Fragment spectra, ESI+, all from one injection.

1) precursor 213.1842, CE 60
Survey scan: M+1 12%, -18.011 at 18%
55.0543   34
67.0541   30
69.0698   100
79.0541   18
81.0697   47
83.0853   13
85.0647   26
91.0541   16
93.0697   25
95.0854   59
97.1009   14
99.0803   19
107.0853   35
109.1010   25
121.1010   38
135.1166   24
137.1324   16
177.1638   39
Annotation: Peaks explained: 95.0854 C7H11+, 69.0698 C5H9+. C13H25O2+; most likely C13H24O2 as [M+H]+. No structure assigned. RT 406 s.

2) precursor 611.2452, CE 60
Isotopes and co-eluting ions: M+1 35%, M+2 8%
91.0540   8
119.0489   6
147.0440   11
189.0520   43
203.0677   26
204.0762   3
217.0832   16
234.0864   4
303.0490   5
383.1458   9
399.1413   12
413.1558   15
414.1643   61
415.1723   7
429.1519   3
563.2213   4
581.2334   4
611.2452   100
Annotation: C31H40NaO11+; most likely C31H40O11 as [M+Na]+. No structure assigned. Class: Dibenzylbutane lignans. RT 400 s.

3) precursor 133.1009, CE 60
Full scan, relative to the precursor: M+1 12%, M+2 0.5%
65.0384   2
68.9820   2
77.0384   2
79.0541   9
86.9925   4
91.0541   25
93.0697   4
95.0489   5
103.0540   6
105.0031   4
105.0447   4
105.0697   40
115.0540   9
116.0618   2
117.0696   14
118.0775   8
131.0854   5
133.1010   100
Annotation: Fragments: 105.0697 C8H9+, 91.0541 C7H7+. Ion formula C10H13+; adduct and structure open. Class: Benzene and substituted derivatives. RT 401 s.

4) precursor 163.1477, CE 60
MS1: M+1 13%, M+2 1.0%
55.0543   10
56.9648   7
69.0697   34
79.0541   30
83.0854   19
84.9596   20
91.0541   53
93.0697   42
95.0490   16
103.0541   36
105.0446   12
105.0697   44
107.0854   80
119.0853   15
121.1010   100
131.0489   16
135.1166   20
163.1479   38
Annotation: Fragment formulas: 121.1010 C9H13+, 107.0854 C8H11+, 105.0697 C8H9+, 91.0541 C7H7+. Ion formula C12H19+; adduct and structure open. RT 402 s.

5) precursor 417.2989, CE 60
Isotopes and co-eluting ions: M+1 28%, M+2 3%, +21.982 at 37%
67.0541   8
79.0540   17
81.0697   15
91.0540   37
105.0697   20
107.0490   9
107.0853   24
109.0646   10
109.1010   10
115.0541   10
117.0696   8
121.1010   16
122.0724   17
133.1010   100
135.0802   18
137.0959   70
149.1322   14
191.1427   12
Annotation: Fragment formulas: 137.0959 C9H13O+, 133.1010 C10H13+, 91.0540 C7H7+. Ion formula C26H41O4+; adduct and structure open. RT 402 s.
Structure candidates for C13H20O2 [2M+H]+, most likely first: 0.30 CC1=CC(=O)CC(C)(C)C1C=CC(C)O; 0.70 none of these

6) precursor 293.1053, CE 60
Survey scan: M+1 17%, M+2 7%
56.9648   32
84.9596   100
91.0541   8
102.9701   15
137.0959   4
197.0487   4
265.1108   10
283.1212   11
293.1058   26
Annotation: Not annotated. RT 402 s.

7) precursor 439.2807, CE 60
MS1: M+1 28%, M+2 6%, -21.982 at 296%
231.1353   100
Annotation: Ion formula C26H40NaO4+; adduct and structure open. Another ion of the same compound would help confirm this. RT 403 s.

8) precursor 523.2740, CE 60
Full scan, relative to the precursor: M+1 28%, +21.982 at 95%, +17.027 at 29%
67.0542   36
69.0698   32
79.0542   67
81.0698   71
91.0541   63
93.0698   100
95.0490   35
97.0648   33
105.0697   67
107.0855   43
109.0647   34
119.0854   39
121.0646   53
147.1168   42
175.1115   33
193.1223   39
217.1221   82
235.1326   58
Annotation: Assigned ions: 217.1221 C14H17O2+, 105.0697 C8H9+, 93.0698 C7H9+, 91.0541 C7H7+, 81.0698 C6H9+, 79.0542 C6H7+. Tentative composition C24H43O12+. RT 397 s.

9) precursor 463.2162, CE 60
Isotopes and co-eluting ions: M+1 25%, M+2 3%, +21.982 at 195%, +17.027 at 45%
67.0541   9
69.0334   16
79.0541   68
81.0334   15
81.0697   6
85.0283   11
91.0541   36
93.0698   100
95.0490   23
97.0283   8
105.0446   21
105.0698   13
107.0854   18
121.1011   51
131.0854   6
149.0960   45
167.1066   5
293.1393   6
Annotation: Main product ions: 149.0960 C10H13O+, 121.1011 C9H13+, 95.0490 C6H7O+, 93.0698 C7H9+, 91.0541 C7H7+, 79.0541 C6H7+. Ion formula C21H35O11+; adduct and structure open. RT 408 s.

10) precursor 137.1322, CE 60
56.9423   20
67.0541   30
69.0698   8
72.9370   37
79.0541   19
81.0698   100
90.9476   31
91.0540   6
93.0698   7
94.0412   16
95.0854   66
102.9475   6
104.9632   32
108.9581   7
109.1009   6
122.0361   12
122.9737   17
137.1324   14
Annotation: Main product ions: 95.0854 C7H11+, 81.0698 C6H9+, 79.0541 C6H7+, 67.0541 C5H7+. Ion formula C10H17+; adduct and structure open. RT 399 s.
Structure candidates for C10H16 [M+H]+, most likely first: 0.06 3-Carene, CC1=CCC2C(C1)C2(C)C; 0.04 Limonene, C=C(C)C1CC=C(C)CC1; 0.03 CC1=CCC(C(C)C)C=C1; 0.87 none of these

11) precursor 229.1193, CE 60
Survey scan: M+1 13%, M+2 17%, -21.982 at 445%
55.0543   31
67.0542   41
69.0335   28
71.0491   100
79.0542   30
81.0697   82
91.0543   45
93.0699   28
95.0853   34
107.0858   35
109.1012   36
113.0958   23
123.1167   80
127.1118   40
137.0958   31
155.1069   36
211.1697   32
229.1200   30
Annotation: Ion formula C13H18NaO2+; adduct and structure open. Another ion of the same compound would help confirm this. RT 405 s.

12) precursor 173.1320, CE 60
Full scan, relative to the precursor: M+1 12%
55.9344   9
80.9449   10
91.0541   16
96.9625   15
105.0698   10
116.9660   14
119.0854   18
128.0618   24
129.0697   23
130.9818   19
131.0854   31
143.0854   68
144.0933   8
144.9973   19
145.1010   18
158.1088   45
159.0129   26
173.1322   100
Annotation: Assigned ions: 143.0854 C11H11+, 131.0854 C10H11+, 129.0697 C10H9+. Ion formula C13H17+; adduct and structure open. RT 402 s.

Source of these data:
Mass spectrometer: Thermo Q Exactive Orbitrap
Run details: method: positive mode; run type: pooled QC; chromatography: Reversed phase; ACQUITY UPLC BEH C18 (100 x 2.1mm,1.7um); material: Plant
Title: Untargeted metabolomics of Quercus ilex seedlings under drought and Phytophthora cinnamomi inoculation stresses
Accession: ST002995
